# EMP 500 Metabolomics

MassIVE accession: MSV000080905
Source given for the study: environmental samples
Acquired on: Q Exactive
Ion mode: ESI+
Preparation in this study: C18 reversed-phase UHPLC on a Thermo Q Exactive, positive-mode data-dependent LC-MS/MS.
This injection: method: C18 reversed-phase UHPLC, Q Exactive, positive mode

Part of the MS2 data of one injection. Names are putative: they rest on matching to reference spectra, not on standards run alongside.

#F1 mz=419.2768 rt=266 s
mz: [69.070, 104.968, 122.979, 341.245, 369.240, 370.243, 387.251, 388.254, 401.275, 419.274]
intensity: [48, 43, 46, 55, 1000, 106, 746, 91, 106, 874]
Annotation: Ion C23H40NaO5+, likely [M+Na]+ of C23H40O5; structure open. Class: Fatty Acyls. (p = 0.93).
Annotated peaks: 419.274 C23H40NaO5+ precursor; 387.251 C22H36NaO4+; 341.245 C21H34NaO2+; 69.070 C5H9+

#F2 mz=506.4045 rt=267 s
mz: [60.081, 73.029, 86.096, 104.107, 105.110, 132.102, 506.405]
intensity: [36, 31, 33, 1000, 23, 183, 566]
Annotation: Formula only (level 4): ion C27H56NO7+; adduct uncertain.

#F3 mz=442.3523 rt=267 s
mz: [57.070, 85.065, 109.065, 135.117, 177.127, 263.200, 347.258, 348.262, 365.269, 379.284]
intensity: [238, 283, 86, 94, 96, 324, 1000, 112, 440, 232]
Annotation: Ion C25H48NO5+, likely [M+NH4]+ of C25H44O5; structure open. (p = 0.91).
Annotated peaks: 379.284 C23H39O4+; 365.269 C22H37O4+; 347.258 C22H35O3+; 177.127 C12H17O+; 135.117 C10H15+; 109.065 C7H9O+; 85.065 C5H9O+; 57.070 C4H9+

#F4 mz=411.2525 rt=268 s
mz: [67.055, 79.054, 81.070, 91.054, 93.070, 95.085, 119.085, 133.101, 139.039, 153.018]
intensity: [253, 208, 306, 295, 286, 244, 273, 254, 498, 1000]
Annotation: Ion C26H35O4+, likely [M+H]+ of C26H34O4; structure open. (p = 0.88).
Ranked candidates: 0.49 CCC=CCC=CCC=CCC=CCC=CCCCC(=O)c1c(O)cc(O)cc1O as [M+H]+; 0.03 CCCC(O)CC=CCC=CCC=CCC=CCCCC(=O)c1c(O)cc(O)cc1O as [M+H-H2O]+; 0.48 not listed
Annotated peaks: 153.018 C7H5O4+; 139.039 C7H7O3+; 133.101 C10H13+; 119.085 C9H11+; 95.085 C7H11+; 93.070 C7H9+; 91.054 C7H7+; 81.070 C6H9+; 79.054 C6H7+; 67.055 C5H7+

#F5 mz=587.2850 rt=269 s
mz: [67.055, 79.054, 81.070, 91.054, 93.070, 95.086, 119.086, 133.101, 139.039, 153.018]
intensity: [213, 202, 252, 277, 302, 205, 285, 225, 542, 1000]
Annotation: Level 3: related to the [M+H]+ ion of 3Beta-Acetoxydeoxodihydrogedunin, CC(=O)OC1CCC2(C)C(CC(OC(C)=O)C3(C)C2CCC2(C)C(c4ccoc4)OC(=O)C4OC423)C1(C)C, with +C2H2O2 (+58.0055 Da). Formula C32H42O10, [M+H]+. The formula is firmer than the structure.
Annotated peaks: 153.018 C7H5O4+; 139.039 C7H7O3+; 133.101 C10H13+; 119.086 C9H11+; 95.086 C7H11+; 93.070 C7H9+; 91.054 C7H7+; 81.070 C6H9+; 79.054 C6H7+; 67.055 C5H7+

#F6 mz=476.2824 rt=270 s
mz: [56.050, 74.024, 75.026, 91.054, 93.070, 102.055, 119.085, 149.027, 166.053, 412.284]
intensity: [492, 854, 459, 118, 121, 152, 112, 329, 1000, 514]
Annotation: Ion C27H42NO4S+, likely [M+H]+ of C27H41NO4S; structure open. Class: Carboxylic acids and derivatives. (p = 0.91).
Annotated peaks: 412.284 C26H38NO3+; 166.053 C5H12NO3S+; 149.027 C5H9O3S+; 119.085 C9H11+; 102.055 C4H8NO2+; 93.070 C7H9+; 91.054 C7H7+; 75.026 C3H7S+; 74.024 C2H4NO2+; 56.050 C3H6N+

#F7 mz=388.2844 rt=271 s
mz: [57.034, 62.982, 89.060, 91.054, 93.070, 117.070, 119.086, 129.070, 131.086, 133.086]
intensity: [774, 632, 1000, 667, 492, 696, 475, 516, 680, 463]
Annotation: Ion C24H38NO3+, likely [M+NH4]+ of C24H34O3; structure open. (p = 0.93).
Annotated peaks: 131.086 C10H11+; 129.070 C10H9+; 119.086 C9H11+; 117.070 C9H9+; 93.070 C7H9+; 91.054 C7H7+; 57.034 C3H5O+

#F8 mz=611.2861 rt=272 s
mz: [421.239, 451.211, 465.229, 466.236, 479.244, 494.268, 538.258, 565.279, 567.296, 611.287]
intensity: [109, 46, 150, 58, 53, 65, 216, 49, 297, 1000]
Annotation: Ion C35H39N4O6+, likely [M+H]+ of C35H38N4O6; structure open. Class: Tetrapyrroles and derivatives. (p = 0.97).
Ranked candidates for C35H38N4O6 [M+H]+: 0.06 CCC1=C(C)C2=NC1=CC1=NC(=C(CC(=O)OC)C3=NC(=CC4=NC(=C2)C(CC)=C4C)C(C)C3CCC(=O)O)C(C(=O)O)=C1C (in silico); 0.06 CCC1c2cc3[nH]c4c(c3C)C(=O)C(C(=O)O)c4c3nc(cc4[nH]c(cc(n2)C1C)c(C(C)=O)c4C)C(C)C3CCC(=O)OC; 0.88 not listed
Annotated peaks: 611.287 C35H39N4O6+ precursor; 567.296 C34H39N4O4+; 565.279 C34H37N4O4+; 538.258 C34H36NO5+; 494.268 C33H36NO3+; 479.244 C30H31N4O2+; 465.229 C29H29N4O2+

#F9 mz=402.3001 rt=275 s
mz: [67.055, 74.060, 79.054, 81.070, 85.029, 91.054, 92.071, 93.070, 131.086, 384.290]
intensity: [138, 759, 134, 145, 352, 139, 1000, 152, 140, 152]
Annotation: Composition C25H40NO3+; not identified further. (p = 1.00).
Annotated peaks: 384.290 C25H38NO2+; 131.086 C10H11+; 93.070 C7H9+; 92.071 C3H10NO2+; 91.054 C7H7+; 85.029 C4H5O2+; 81.070 C6H9+; 79.054 C6H7+; 74.060 C3H8NO+; 67.055 C5H7+

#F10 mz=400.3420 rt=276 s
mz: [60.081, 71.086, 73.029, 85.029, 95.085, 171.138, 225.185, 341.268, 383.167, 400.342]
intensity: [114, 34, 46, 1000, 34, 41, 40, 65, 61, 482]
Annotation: [M+H]+ of CAR 16:0, C23H45NO4 (rule-based lipid annotation).
Annotated peaks: 400.342 C23H46NO4+ precursor; 341.268 C20H37O4+; 225.185 C14H25O2+; 171.138 C10H19O2+; 85.029 C4H5O2+; 73.029 C3H5O2+; 60.081 C3H10N+

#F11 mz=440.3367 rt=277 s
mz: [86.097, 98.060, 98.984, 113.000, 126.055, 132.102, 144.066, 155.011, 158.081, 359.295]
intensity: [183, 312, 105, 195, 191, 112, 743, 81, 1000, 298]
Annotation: Composition C25H46NO5+; not identified further. (p = 0.98).
Annotated peaks: 359.295 C24H39O2+; 158.081 C7H12NO3+; 144.066 C6H10NO3+; 132.102 C6H14NO2+; 126.055 C6H8NO2+; 98.060 C5H8NO+; 86.097 C5H12N+

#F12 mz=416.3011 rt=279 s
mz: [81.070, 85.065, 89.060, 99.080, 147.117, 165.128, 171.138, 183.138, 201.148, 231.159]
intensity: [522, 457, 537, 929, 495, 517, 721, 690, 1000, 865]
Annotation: Composition C22H42NO6+; not identified further. (p = 0.97).
Annotated peaks: 231.159 C12H23O4+; 201.148 C11H21O3+; 183.138 C11H19O2+; 171.138 C10H19O2+; 165.128 C11H17O+; 147.117 C11H15+; 99.080 C6H11O+; 85.065 C5H9O+; 81.070 C6H9+

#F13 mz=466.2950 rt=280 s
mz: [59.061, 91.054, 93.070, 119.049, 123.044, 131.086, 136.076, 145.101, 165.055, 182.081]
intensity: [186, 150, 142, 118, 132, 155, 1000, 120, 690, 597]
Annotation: C29H39NO4, seen as [M+H]+: FA 20:5 amide of tyrosine. Class: N-acyl amide.
Annotated peaks: 182.081 C9H12NO3+; 165.055 C9H9O3+; 145.101 C11H13+; 136.076 C8H10NO+; 131.086 C10H11+; 123.044 C7H7O2+; 119.049 C8H7O+; 93.070 C7H9+; 91.054 C7H7+

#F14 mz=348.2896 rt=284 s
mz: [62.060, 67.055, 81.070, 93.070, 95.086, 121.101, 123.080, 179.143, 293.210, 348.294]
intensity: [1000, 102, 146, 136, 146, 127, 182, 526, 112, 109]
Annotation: N-acylethanolamine; NAE 20:4; C22H37NO2; [M+H]+.
Annotated peaks: 348.294 C22H38NO2+ precursor; 179.143 C12H19O+; 123.080 C8H11O+; 121.101 C9H13+; 95.086 C7H11+; 93.070 C7H9+; 81.070 C6H9+; 67.055 C5H7+; 62.060 C2H8NO+

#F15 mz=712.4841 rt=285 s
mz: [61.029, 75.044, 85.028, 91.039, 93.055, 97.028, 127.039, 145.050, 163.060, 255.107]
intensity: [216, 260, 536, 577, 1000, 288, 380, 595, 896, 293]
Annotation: Ion C35H70NO13+, likely [M+NH4]+ of C35H66O13; structure open. (p = 0.98).
Annotated peaks: 255.107 C9H19O8+; 163.060 C6H11O5+; 145.050 C6H9O4+; 127.039 C6H7O3+; 97.028 C5H5O2+; 93.055 C3H9O3+; 91.039 C3H7O3+; 85.028 C4H5O2+; 75.044 C3H7O2+; 61.029 C2H5O2+

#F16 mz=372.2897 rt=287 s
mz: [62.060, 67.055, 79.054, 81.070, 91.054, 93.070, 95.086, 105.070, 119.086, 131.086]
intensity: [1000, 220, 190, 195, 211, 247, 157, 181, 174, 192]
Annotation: NAE 22:6, C24H37NO2, [M+H]+; N-acylethanolamine by its class-specific fragments.
Annotated peaks: 131.086 C10H11+; 119.086 C9H11+; 105.070 C8H9+; 95.086 C7H11+; 93.070 C7H9+; 91.054 C7H7+; 81.070 C6H9+; 79.054 C6H7+; 67.055 C5H7+; 62.060 C2H8NO+

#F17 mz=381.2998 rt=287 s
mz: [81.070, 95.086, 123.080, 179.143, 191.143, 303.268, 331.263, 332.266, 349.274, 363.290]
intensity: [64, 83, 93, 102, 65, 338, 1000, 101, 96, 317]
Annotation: Composition C23H41O4+; not identified further. (p = 1.00).
Annotated peaks: 363.290 C23H39O3+; 349.274 C22H37O3+; 331.263 C22H35O2+; 303.268 C21H35O+; 191.143 C13H19O+; 179.143 C12H19O+; 123.080 C8H11O+; 95.086 C7H11+; 81.070 C6H9+

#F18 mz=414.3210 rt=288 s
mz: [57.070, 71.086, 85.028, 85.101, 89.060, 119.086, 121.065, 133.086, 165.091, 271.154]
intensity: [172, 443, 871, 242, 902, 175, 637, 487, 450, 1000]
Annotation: Lipid: CAR 16:1;O (C23H43NO5, [M+H]+).
Annotated peaks: 271.154 C14H23O5+; 165.091 C10H13O2+; 121.065 C8H9O+; 119.086 C9H11+; 85.101 C6H13+; 85.028 C4H5O2+; 71.086 C5H11+; 57.070 C4H9+

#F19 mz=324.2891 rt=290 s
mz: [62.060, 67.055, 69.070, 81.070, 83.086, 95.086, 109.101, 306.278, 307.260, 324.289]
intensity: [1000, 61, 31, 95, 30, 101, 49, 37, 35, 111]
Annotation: [M+H]+ of NAE 18:2, C20H37NO2. (p = 0.99).
Annotated peaks: 324.289 C20H38NO2+ precursor; 109.101 C8H13+; 95.086 C7H11+; 81.070 C6H9+; 67.055 C5H7+; 62.060 C2H8NO+

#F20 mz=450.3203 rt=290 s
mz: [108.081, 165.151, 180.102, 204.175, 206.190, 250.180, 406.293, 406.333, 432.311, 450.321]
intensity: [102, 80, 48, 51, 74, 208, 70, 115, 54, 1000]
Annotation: Tentative composition C26H44NO5+. (p = 0.86).
Annotated peaks: 450.321 C26H44NO5+ precursor; 432.311 C26H42NO4+; 406.333 C25H44NO3+; 406.293 C24H40NO4+; 250.180 C15H24NO2+; 206.190 C14H24N+; 204.175 C14H22N+; 180.102 C10H14NO2+; 108.081 C7H10N+

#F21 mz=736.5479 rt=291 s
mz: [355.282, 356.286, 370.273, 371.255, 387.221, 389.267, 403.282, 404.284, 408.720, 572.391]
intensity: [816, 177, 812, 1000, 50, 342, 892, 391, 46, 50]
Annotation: Not annotated.

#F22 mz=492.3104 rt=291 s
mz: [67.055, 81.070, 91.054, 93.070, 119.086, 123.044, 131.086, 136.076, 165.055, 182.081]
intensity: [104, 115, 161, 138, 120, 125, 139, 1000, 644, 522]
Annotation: FA 22:6 amide of tyrosine, C31H41NO4, [M+H]+ (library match). Belongs to N-acyl amide.
Annotated peaks: 182.081 C9H12NO3+; 165.055 C9H9O3+; 136.076 C8H10NO+; 131.086 C10H11+; 123.044 C7H7O2+; 119.086 C9H11+; 93.070 C7H9+; 91.054 C7H7+; 81.070 C6H9+

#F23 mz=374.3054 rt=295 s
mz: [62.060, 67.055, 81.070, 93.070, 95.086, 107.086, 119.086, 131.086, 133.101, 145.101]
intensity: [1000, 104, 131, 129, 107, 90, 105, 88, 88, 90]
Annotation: N-acylethanolamine; NAE 22:5; C24H39NO2; [M+H]+.
Annotated peaks: 145.101 C11H13+; 133.101 C10H13+; 131.086 C10H11+; 119.086 C9H11+; 107.086 C8H11+; 95.086 C7H11+; 93.070 C7H9+; 81.070 C6H9+; 67.055 C5H7+; 62.060 C2H8NO+

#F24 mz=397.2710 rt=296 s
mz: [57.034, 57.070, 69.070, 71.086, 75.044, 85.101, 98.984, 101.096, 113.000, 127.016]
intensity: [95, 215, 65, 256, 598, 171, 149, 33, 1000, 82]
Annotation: Ion C19H42O6P+, likely [M+H]+ of C19H41O6P; structure open. Class: Glycerophospholipids. (p = 0.93).
Ranked candidates for C19H41O6P [M+H]+: 0.13 CCCCCCCCCCCCCCCOCC(O)COP(=O)(O)OC (in silico); 0.87 not listed
Annotated peaks: 127.016 C2H8O4P+; 113.000 CH6O4P+; 98.984 H4O4P+; 85.101 C6H13+; 75.044 C3H7O2+; 71.086 C5H11+; 69.070 C5H9+; 57.070 C4H9+; 57.034 C3H5O+

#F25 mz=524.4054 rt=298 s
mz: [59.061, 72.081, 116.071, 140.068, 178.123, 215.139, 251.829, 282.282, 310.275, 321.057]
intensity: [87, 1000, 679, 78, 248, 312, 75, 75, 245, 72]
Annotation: Ion C29H54N3O5+, likely [M+H]+ of C29H53N3O5; structure open. Class: Carboxylic acids and derivatives. (p = 0.96).
Ranked candidates for C29H53N3O5 [M+H]+: 0.09 CCCCCCCCCCCCCC(=O)NC(C(=O)NC(C(=O)N1CCCC1C(=O)O)C(C)C)C(C)C (in silico); 0.03 CC(C)CCCCCCCCCCC(=O)NC(C(=O)NC(C(=O)N1CCCC1C(=O)O)C(C)C)C(C)C (in silico); 0.88 not listed
Annotated peaks: 310.275 C19H36NO2+; 215.139 C10H19N2O3+; 178.123 C11H16NO+; 116.071 C5H10NO2+; 72.081 C4H10N+; 59.061 C2H7N2+

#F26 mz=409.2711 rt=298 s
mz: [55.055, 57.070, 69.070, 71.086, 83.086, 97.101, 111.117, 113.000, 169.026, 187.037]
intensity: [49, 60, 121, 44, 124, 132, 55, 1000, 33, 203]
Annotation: Composition C25H38NaO3+; not identified further. This ion alone may not settle the call. (p = 0.96).
Annotated peaks: 187.037 C9H8NaO3+; 111.117 C8H15+; 97.101 C7H13+; 83.086 C6H11+; 71.086 C5H11+; 69.070 C5H9+; 57.070 C4H9+; 55.055 C4H7+

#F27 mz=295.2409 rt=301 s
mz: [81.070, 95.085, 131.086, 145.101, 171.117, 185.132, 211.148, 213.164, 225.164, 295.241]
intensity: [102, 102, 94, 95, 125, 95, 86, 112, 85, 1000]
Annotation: Composition C22H31+; not identified further. (p = 0.92).
Annotated peaks: 295.241 C22H31+ precursor; 225.164 C17H21+; 213.164 C16H21+; 211.148 C16H19+; 185.132 C14H17+; 171.117 C13H15+; 145.101 C11H13+; 131.086 C10H11+; 95.085 C7H11+; 81.070 C6H9+

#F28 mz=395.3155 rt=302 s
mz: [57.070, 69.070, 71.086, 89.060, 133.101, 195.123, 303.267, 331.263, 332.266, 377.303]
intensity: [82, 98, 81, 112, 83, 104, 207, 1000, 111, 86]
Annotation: Composition C24H43O4+; not identified further. (p = 1.00).
Annotated peaks: 331.263 C22H35O2+; 303.267 C21H35O+; 133.101 C10H13+; 71.086 C5H11+; 69.070 C5H9+; 57.070 C4H9+

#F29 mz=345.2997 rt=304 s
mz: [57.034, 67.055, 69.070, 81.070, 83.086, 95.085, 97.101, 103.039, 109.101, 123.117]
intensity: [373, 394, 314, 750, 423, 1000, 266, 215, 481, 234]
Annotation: Ion C20H41O4+, likely [M+H]+ of C20H40O4; structure open. Class: Glycerolipids. (p = 0.96).
Ranked candidates for C20H40O4 [M+H]+: 0.24 3-[(Z)-2-methoxyhexadec-4-enoxy]propane-1,2-diol, CCCCCCCCCCCC=CCC(COCC(O)CO)OC; 0.76 not listed
Annotated peaks: 123.117 C9H15+; 109.101 C8H13+; 103.039 C4H7O3+; 97.101 C7H13+; 95.085 C7H11+; 83.086 C6H11+; 81.070 C6H9+; 69.070 C5H9+; 67.055 C5H7+; 57.034 C3H5O+

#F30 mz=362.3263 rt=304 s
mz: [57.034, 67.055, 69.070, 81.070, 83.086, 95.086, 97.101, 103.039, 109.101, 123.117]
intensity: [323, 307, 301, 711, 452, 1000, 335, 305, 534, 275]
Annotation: Ion C20H44NO4+, likely [M+NH4]+ of C20H40O4; structure open. (p = 0.99).
Annotated peaks: 123.117 C9H15+; 109.101 C8H13+; 103.039 C4H7O3+; 97.101 C7H13+; 95.086 C7H11+; 83.086 C6H11+; 81.070 C6H9+; 69.070 C5H9+; 67.055 C5H7+; 57.034 C3H5O+
